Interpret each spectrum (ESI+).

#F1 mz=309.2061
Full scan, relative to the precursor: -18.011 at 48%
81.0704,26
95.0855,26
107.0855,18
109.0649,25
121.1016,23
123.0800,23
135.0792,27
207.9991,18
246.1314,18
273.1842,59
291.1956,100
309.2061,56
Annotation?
Ion formula C18H29O4+; adduct and structure open. Elutes at 12.1 min. CE 30.
Assigned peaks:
309.2061: precursor
291.1956: C18H27O3+ (H2O lost)
273.1842: C18H25O2+ (2 H2O lost)
123.0800: C8H11O+
121.1016: C9H13+
109.0649: C7H9O+
107.0855: C8H11+
95.0855: C7H11+
81.0704: C6H9+

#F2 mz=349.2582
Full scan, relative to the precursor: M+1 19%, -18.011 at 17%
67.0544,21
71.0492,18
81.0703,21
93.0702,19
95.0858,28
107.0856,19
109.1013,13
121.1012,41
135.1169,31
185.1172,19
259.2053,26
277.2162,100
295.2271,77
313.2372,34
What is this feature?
Ion C18H37O6+, likely [M+H]+ of C18H36O6; structure open. Elutes at 11.6 min. CE 30.
Assigned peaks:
313.2372: C18H33O4+ (2 H2O lost)
295.2271: C18H31O3+ (3 H2O lost)
277.2162: C18H29O2+ (H8O4 lost)
259.2053: C18H27O+ (H10O5 lost)
185.1172: C10H17O3+
135.1169: C10H15+
121.1012: C9H13+
109.1013: C8H13+
107.0856: C8H11+
95.0858: C7H11+
93.0702: C7H9+
81.0703: C6H9+
71.0492: C4H7O+
67.0544: C5H7+

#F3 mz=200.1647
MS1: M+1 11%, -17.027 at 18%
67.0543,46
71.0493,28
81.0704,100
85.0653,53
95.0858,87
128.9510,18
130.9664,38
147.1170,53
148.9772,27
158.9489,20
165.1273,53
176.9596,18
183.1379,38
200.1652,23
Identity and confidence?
Ion formula C11H22NO2+; adduct and structure open. Elutes at 12.3 min. CE 30.
Assigned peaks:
200.1652: precursor
183.1379: C11H19O2+ (NH3 lost)
165.1273: C11H17O+ (H2O + NH3 lost)
147.1170: C11H15+ (2 H2O + NH3 lost)
95.0858: C7H11+
85.0653: C5H9O+
81.0704: C6H9+
71.0493: C4H7O+
67.0543: C5H7+

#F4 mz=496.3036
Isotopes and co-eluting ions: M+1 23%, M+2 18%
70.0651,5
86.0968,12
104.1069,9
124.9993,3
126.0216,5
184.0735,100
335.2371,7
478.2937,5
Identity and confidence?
[M+H]+ of PC 15:0, C23H46NO8P. Elutes at 12.2 min. CE 30.
Assigned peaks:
478.2937: C23H45NO7P+ (H2O lost)
184.0735: C5H15NO4P+
104.1069: C5H14NO+
86.0968: C5H12N+
70.0651: C4H8N+

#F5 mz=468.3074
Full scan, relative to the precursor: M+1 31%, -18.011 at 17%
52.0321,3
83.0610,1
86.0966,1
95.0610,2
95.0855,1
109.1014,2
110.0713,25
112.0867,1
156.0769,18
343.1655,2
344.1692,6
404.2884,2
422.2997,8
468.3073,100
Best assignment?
Ion C24H42N3O6+, likely [M+H]+ of C24H41N3O6; structure open. Elutes at 12.3 min. CE 30.
Assigned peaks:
468.3073: precursor
156.0769: C6H10N3O2+
112.0867: C5H10N3+
110.0713: C5H8N3+
109.1014: C8H13+
95.0855: C7H11+
95.0610: C5H7N2+
86.0966: C5H12N+
83.0610: C4H7N2+

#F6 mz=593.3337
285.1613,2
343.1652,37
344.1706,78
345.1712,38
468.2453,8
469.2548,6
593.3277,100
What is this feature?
No confident match or formula. Elutes at 12.2 min. CE 30.

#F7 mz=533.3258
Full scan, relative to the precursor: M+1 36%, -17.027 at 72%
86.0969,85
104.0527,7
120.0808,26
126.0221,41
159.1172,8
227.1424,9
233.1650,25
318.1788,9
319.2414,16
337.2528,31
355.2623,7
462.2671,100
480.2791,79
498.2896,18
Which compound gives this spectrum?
Tentative: Taurocholic acid (C26H45NO7S, [M+NH4]+), CC(CCC(=O)NCCS(=O)(=O)O)C1CCC2C3C(O)CC4CC(O)CCC4(C)C3CC(O)C12C, or a close isomer. Elutes at 12.0 min. CE 30.
Assigned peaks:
498.2896: C26H44NO6S+ (H2O + NH3 lost)
480.2791: C26H42NO5S+ (2 H2O + NH3 lost)
462.2671: C26H40NO4S+ (H9NO3 lost)
227.1424: C16H19O+
159.1172: C12H15+
126.0221: C2H8NO3S+

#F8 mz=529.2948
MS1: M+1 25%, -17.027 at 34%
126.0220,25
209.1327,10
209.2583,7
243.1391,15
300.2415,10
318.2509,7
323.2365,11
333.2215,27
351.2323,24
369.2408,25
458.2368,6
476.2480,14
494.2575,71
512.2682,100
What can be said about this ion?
Ion C26H45N2O7S+, likely [M+NH4]+ of C26H41NO7S; structure open. Elutes at 12.2 min. CE 30.
Assigned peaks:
512.2682: C26H42NO7S+ (NH3 lost)
494.2575: C26H40NO6S+ (H2O + NH3 lost)
476.2480: C26H38NO5S+ (2 H2O + NH3 lost)
458.2368: C26H36NO4S+ (H9NO3 lost)
243.1391: C16H19O2+
126.0220: C2H8NO3S+

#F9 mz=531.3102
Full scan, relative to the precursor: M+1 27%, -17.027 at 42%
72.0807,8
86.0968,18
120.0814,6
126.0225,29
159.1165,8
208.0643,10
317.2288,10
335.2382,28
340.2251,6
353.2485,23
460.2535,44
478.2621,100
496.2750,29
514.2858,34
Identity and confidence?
Ion C26H47N2O7S+, likely [M+NH4]+ of C26H43NO7S; structure open. Elutes at 11.8 min. CE 30.
Assigned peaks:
478.2621: C26H40NO5S+ (2 H2O + NH3 lost)
353.2485: C24H33O2+
335.2382: C24H31O+
208.0643: C7H14NO4S+
159.1165: C12H15+
126.0225: C2H8NO3S+
120.0814: C8H10N+
86.0968: C5H12N+
72.0807: C4H10N+
Possible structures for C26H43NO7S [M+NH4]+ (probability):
14% CC(CCC(=O)NCCS(=O)(=O)O)C1CCC2C3C(=O)C(O)C4CC(O)CCC4(C)C3CCC12C (in silico)
14% 7-oxo-taurodeoxycholate, CC(CCC(=O)NCCS(=O)(=O)O)C1CCC2C3C(=O)CC4CC(O)CCC4(C)C3CC(O)C12C
72% none of these

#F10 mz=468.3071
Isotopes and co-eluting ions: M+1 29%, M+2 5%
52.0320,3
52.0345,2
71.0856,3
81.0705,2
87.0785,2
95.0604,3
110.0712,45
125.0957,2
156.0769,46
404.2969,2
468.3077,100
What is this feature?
Ion C24H42N3O6+, likely [M+H]+ of C24H41N3O6; structure open. Elutes at 11.8 min. CE 30.
Assigned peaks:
468.3077: precursor
156.0769: C6H10N3O2+
110.0712: C5H8N3+
95.0604: C5H7N2+
71.0856: C5H11+

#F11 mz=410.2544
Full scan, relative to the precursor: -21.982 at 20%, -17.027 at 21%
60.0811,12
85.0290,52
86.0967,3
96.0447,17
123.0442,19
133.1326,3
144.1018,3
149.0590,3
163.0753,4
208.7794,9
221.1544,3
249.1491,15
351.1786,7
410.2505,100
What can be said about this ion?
[M+H]+ of CAR 15:4;O2, C22H35NO6 (rule-based lipid annotation). Only the carbons, unsaturation and extra oxygens of the chain are known. Elutes at 12.1 min. CE 30.
Assigned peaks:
410.2505: precursor
249.1491: C15H21O3+
221.1544: C14H21O2+
163.0753: C10H11O2+
149.0590: C9H9O2+
144.1018: C7H14NO2+
123.0442: C7H7O2+
96.0447: C5H6NO+
86.0967: C5H12N+
85.0290: C4H5O2+
60.0811: C3H10N+

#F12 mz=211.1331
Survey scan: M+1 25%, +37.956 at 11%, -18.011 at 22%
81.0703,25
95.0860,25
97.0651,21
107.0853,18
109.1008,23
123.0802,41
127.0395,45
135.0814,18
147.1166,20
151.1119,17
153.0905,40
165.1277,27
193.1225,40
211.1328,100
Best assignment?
Ion C12H19O3+, likely [M+H]+ of C12H18O3; structure open. Elutes at 12.0 min. CE 30.
Assigned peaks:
211.1328: precursor
193.1225: C12H17O2+ (H2O lost)
165.1277: C11H17O+ (CH2O2 lost)
153.0905: C9H13O2+ (C3H6O lost)
151.1119: C10H15O+ (C2H4O2 lost)
147.1166: C11H15+ (CH2O2 + H2O lost)
135.0814: C9H11O+ (C3H8O2 lost)
127.0395: C6H7O3+ (C6H12 lost)
123.0802: C8H11O+ (C4H8O2 lost)
109.1008: C8H13+
107.0853: C8H11+
97.0651: C6H9O+
95.0860: C7H11+
81.0703: C6H9+
Possible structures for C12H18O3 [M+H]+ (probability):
15% 3-[(E)-oct-1-enyl]oxolane-2,5-dione, CCCCCCC=CC1CC(=O)OC1=O
85% none of these

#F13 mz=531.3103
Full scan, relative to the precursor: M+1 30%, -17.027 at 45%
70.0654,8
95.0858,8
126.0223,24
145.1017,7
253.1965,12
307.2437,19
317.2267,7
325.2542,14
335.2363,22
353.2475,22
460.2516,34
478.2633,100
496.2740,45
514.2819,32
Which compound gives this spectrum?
Ion C26H47N2O7S+, likely [M+NH4]+ of C26H43NO7S; structure open. Class: Steroids and steroid derivatives. Elutes at 12.3 min. CE 30.
Assigned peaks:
496.2740: C26H42NO6S+ (H2O + NH3 lost)
478.2633: C26H40NO5S+ (2 H2O + NH3 lost)
460.2516: C26H38NO4S+ (H9NO3 lost)
145.1017: C11H13+
126.0223: C2H8NO3S+
95.0858: C7H11+
70.0654: C4H8N+

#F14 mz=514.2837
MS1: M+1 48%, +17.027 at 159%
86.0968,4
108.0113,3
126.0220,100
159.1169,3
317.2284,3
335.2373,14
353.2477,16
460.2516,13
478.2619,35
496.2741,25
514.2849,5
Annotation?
Ion formula C26H44NO7S+; adduct and structure open. Elutes at 12.1 min. CE 30.
Assigned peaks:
514.2849: precursor
496.2741: C26H42NO6S+ (H2O lost)
478.2619: C26H40NO5S+ (2 H2O lost)
460.2516: C26H38NO4S+ (3 H2O lost)
353.2477: C24H33O2+
335.2373: C24H31O+
126.0220: C2H8NO3S+

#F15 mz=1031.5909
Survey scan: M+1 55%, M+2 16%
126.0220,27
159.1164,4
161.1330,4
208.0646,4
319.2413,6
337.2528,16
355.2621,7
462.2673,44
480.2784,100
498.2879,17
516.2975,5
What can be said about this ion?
Ion formula C52H91N2O14S2+; adduct and structure open. Elutes at 11.9 min. CE 30.
Assigned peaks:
480.2784: C26H42NO5S+
462.2673: C26H40NO4S+
161.1330: C12H17+
126.0220: C2H8NO3S+
Possible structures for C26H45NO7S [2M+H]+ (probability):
30% taurohyocholic acid, CC(CCC(=O)NCCS(=O)(=O)O)C1CCC2C3C(O)C(O)C4CC(O)CCC4(C)C3CCC12C
70% none of these

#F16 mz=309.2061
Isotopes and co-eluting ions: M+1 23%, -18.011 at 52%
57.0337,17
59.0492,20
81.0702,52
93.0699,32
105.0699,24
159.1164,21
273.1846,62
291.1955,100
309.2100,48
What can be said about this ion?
Ion formula C18H29O4+; adduct and structure open. Elutes at 12.2 min. CE 30.
Assigned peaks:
309.2100: precursor
291.1955: C18H27O3+ (H2O lost)
273.1846: C18H25O2+ (2 H2O lost)
159.1164: C12H15+
105.0699: C8H9+
93.0699: C7H9+
81.0702: C6H9+
59.0492: C3H7O+
57.0337: C3H5O+

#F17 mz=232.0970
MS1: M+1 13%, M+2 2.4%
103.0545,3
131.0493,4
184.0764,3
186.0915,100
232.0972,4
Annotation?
Ion formula C13H14NO3+; adduct and structure open. Elutes at 11.8 min. CE 30.
Assigned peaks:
232.0972: precursor
186.0915: C12H12NO+ (CH2O2 lost)
131.0493: C9H7O+
Possible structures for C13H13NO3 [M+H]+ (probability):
8% 2-(furan-2-ylamino)-3-phenylpropanoic acid, O=C(O)C(Cc1ccccc1)Nc1ccco1
4% O=C(O)C(Cc1ccccc1)N1CC=CC1=O (in silico)
88% none of these

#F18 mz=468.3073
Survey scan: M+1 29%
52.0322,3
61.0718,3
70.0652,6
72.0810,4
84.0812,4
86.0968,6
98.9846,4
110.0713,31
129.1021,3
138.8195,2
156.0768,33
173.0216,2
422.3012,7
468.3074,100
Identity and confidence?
C24H42N3O6+ fits the precursor and fragments; [M+H]+ of C24H41N3O6. Structure not assigned. Elutes at 12.4 min. CE 30.
Assigned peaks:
468.3074: precursor
422.3012: C23H40N3O4+ (CH2O2 lost)
156.0768: C6H10N3O2+
129.1021: C6H13N2O+
110.0713: C5H8N3+
86.0968: C5H12N+
84.0812: C5H10N+
72.0810: C4H10N+
70.0652: C4H8N+

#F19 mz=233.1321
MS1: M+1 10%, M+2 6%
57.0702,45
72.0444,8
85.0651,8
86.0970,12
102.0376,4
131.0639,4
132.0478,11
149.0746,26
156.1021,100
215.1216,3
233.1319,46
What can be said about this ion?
Ion C10H21N2O2S+, likely [M+H]+ of C10H20N2O2S; structure open. Elutes at 12.3 min. CE 30.
Assigned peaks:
233.1319: precursor
156.1021: C8H14NO2+ (C2H7NS lost)
149.0746: C5H13N2OS+ (C5H8O lost)
132.0478: C5H10NOS+
86.0970: C5H12N+
85.0651: C5H9O+
72.0444: C3H6NO+
57.0702: C4H9+
Possible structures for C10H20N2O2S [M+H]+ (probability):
15% CCC(C)C(=O)NCCC(=O)NCCS (in silico)
85% none of these

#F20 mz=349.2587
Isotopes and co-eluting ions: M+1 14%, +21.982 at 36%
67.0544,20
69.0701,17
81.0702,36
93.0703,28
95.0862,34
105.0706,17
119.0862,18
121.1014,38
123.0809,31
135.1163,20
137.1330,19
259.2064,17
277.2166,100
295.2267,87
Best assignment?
Ion C18H37O6+, likely [M+H]+ of C18H36O6; structure open. Elutes at 11.7 min. CE 30.
Assigned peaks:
295.2267: C18H31O3+ (3 H2O lost)
277.2166: C18H29O2+ (H8O4 lost)
259.2064: C18H27O+ (H10O5 lost)
137.1330: C10H17+
135.1163: C10H15+
123.0809: C8H11O+
121.1014: C9H13+
119.0862: C9H11+
105.0706: C8H9+
95.0862: C7H11+
93.0703: C7H9+
81.0702: C6H9+
69.0701: C5H9+
67.0544: C5H7+
Possible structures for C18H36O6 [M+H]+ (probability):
14% 9,10,12,13-Tetrahydroxyoctadecanoic acid, CCCCCC(O)C(O)CC(O)C(O)CCCCCCCC(=O)O
5% Tetrasclerol E, CCCC(O)C(O)CCC(O)C(O)CCCCCCCCC(=O)O
81% none of these

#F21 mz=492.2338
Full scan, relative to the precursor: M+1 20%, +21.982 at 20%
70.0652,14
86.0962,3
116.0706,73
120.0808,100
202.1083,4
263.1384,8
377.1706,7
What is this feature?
Ion C24H34N3O8+, likely [M+H]+ of C24H33N3O8; structure open. Class: Carboxylic acids and derivatives. Elutes at 12.3 min. CE 30.
Assigned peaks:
377.1706: C19H25N2O6+
263.1384: C14H19N2O3+
120.0808: C8H10N+
116.0706: C5H10NO2+
70.0652: C4H8N+

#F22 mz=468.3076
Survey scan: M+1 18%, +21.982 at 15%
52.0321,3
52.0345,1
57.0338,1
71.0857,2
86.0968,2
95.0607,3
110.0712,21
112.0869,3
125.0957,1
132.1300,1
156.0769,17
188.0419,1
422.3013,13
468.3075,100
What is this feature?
Ion C24H42N3O6+, likely [M+H]+ of C24H41N3O6; structure open. Elutes at 11.9 min. CE 30.
Assigned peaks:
468.3075: precursor
422.3013: C23H40N3O4+ (CH2O2 lost)
156.0769: C6H10N3O2+
125.0957: C8H13O+
112.0869: C5H10N3+
110.0712: C5H8N3+
95.0607: C5H7N2+
86.0968: C5H12N+
71.0857: C5H11+
57.0338: C3H5O+

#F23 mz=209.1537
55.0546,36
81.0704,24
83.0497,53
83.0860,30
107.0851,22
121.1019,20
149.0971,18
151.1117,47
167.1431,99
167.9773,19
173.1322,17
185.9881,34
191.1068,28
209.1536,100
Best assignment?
Ion formula C13H21O2+; adduct and structure open. Elutes at 11.9 min. CE 30.
Assigned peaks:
209.1536: precursor
173.1322: C13H17+ (2 H2O lost)
167.1431: C11H19O+ (C2H2O lost)
151.1117: C10H15O+ (C3H6O lost)
149.0971: C10H13O+ (C3H8O lost)
121.1019: C9H13+ (C4H8O2 lost)
107.0851: C8H11+
83.0860: C6H11+
83.0497: C5H7O+
81.0704: C6H9+
55.0546: C4H7+

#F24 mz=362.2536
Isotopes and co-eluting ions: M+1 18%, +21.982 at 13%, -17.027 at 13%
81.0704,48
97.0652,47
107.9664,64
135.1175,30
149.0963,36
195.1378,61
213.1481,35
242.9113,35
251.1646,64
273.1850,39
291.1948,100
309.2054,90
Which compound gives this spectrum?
Ion C18H36NO6+, likely [M+NH4]+ of C18H32O6; structure open. Elutes at 11.6 min. CE 30.
Assigned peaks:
309.2054: C18H29O4+ (2 H2O + NH3 lost)
291.1948: C18H27O3+ (H9NO3 lost)
273.1850: C18H25O2+ (H11NO4 lost)
251.1646: C15H23O3+
213.1481: C12H21O3+
195.1378: C12H19O2+
149.0963: C10H13O+
135.1175: C10H15+
97.0652: C6H9O+
81.0704: C6H9+

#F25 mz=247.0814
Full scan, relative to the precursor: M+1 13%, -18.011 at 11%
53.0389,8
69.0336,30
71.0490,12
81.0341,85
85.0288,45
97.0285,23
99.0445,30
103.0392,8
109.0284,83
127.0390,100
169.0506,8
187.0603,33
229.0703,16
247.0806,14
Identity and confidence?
Ion formula C10H15O7+; adduct and structure open. Elutes at 12.3 min. CE 30.
Assigned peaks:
247.0806: precursor
229.0703: C10H13O6+ (H2O lost)
187.0603: C8H11O5+ (C2H4O2 lost)
169.0506: C8H9O4+ (C2H6O3 lost)
127.0390: C6H7O3+
109.0284: C6H5O2+
103.0392: C4H7O3+
99.0445: C5H7O2+
97.0285: C5H5O2+
85.0288: C4H5O2+
81.0341: C5H5O+
71.0490: C4H7O+
69.0336: C4H5O+
53.0389: C4H5+

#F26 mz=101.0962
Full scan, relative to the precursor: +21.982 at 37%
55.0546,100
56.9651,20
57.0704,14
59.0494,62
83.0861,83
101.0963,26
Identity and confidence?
Ion C6H13O+, likely [M+H]+ of C6H12O; structure open. Elutes at 11.9 min. CE 30.
Assigned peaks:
101.0963: precursor
83.0861: C6H11+ (H2O lost)
59.0494: C3H7O+ (C3H6 lost)
57.0704: C4H9+ (C2H4O lost)
55.0546: C4H7+ (C2H6O lost)

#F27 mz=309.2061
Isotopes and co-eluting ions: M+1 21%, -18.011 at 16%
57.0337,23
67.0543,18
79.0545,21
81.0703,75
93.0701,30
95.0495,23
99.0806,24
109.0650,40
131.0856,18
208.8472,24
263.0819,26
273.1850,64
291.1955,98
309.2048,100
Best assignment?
Ion formula C18H29O4+; adduct and structure open. Elutes at 11.9 min. CE 30.
Assigned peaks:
309.2048: precursor
291.1955: C18H27O3+ (H2O lost)
273.1850: C18H25O2+ (2 H2O lost)
131.0856: C10H11+
109.0650: C7H9O+
99.0806: C6H11O+
95.0495: C6H7O+
93.0701: C7H9+
81.0703: C6H9+
79.0545: C6H7+
67.0543: C5H7+
57.0337: C3H5O+

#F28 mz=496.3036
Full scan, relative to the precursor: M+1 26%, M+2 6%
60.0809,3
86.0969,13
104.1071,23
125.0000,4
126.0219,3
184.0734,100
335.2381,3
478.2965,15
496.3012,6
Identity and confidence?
[M+H]+ of PC 15:0, C23H46NO8P. Elutes at 12.3 min. CE 30.
Assigned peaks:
496.3012: precursor
184.0734: C5H15NO4P+
104.1071: C5H14NO+
86.0969: C5H12N+

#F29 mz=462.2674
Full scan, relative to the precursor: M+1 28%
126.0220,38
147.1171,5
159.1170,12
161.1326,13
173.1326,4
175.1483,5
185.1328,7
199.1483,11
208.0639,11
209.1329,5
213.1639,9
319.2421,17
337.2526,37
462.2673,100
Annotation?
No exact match. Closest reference: taurohyocholic acid, CC(CCC(=O)NCCS(=O)(=O)O)C1CCC2C3C(O)C(O)C4CC(O)CCC4(C)C3CCC12C ([M+H-2H2O]+ 480.2778), shifted by -18.0106 (-H2O). 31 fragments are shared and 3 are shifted. That gives C26H40NO4S+. The link is tentative. Elutes at 11.9 min. CE 30.
Assigned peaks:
462.2673: precursor
337.2526: C24H33O+
319.2421: C24H31+
213.1639: C16H21+
209.1329: C16H17+
208.0639: C7H14NO4S+
199.1483: C15H19+
185.1328: C14H17+
175.1483: C13H19+
173.1326: C13H17+
161.1326: C12H17+
159.1170: C12H15+
147.1171: C11H15+
126.0220: C2H8NO3S+

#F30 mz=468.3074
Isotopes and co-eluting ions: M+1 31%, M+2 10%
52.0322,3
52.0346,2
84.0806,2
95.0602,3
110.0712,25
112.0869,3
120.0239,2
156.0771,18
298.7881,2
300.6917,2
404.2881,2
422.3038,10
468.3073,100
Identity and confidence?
Ion C24H42N3O6+, likely [M+H]+ of C24H41N3O6; structure open. Elutes at 11.7 min. CE 30.
Assigned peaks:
468.3073: precursor
156.0771: C6H10N3O2+
112.0869: C5H10N3+
110.0712: C5H8N3+
95.0602: C5H7N2+
84.0806: C5H10N+

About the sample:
MS platform: Thermo Q Exactive Orbitrap
Sample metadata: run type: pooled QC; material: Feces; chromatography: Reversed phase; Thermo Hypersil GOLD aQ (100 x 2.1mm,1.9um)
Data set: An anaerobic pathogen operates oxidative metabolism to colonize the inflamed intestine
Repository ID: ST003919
